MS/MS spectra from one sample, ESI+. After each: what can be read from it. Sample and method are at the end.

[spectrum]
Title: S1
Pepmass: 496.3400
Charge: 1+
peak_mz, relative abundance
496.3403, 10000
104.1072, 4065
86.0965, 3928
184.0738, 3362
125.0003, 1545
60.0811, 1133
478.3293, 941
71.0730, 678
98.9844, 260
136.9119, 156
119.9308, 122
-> Fragments are those of a lysophosphatidylcholine. Mass fits LPC 16:0, C24H50NO7P, as [M+H]+. Retention time: 18.3 min.
Annotated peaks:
  m/z 60.0811 C3H10N+
  m/z 86.0965 C5H12N+
  m/z 98.9844 H4O4P+
  m/z 104.1072 C5H14NO+
  m/z 125.0003 C2H6O4P+
  m/z 184.0738 C5H15NO4P+
  m/z 478.3293 C24H49NO6P+
  m/z 496.3403 C24H51NO7P+ precursor

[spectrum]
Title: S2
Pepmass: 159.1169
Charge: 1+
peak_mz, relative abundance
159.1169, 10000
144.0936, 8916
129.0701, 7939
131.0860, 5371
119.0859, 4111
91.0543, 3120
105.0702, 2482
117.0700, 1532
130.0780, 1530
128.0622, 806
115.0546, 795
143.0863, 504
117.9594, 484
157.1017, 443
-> The ion is C12H15+. Retention time: 18.3 min.
Annotated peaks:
  m/z 91.0543 C7H7+
  m/z 105.0702 C8H9+
  m/z 115.0546 C9H7+
  m/z 117.0700 C9H9+
  m/z 119.0859 C9H11+
  m/z 129.0701 C10H9+
  m/z 130.0780 C10H10+•
  m/z 131.0860 C10H11+
  m/z 143.0863 C11H11+
  m/z 144.0936 C11H12+•
  m/z 159.1169 C12H15+ precursor

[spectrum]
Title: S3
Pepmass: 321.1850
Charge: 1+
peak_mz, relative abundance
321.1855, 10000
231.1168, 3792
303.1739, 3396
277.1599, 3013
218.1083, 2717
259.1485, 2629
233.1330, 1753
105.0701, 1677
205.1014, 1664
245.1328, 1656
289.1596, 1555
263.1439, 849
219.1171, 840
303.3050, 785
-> Best ion formula, uncertain: C22H25O2+. Retention time: 18.2 min.
Annotated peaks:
  m/z 105.0701 C8H9+
  m/z 205.1014 C16H13+
  m/z 219.1171 C17H15+
  m/z 231.1168 C18H15+
  m/z 233.1330 C18H17+
  m/z 245.1328 C19H17+
  m/z 259.1485 C20H19+
  m/z 263.1439 C19H19O+
  m/z 277.1599 C20H21O+
  m/z 289.1596 C21H21O+
  m/z 303.1739 C22H23O+
  m/z 321.1855 C22H25O2+ precursor

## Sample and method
Sample origin: Camellia sinensis
Acquired on: Thermo Q-Exactive Focus
Sample metadata: treatment: Liubao tea; time: 4 years storage; material: dark tea leaves; factory: Guangxi Zhuang Autonomous Region Wu Zhou Tea Factory
Data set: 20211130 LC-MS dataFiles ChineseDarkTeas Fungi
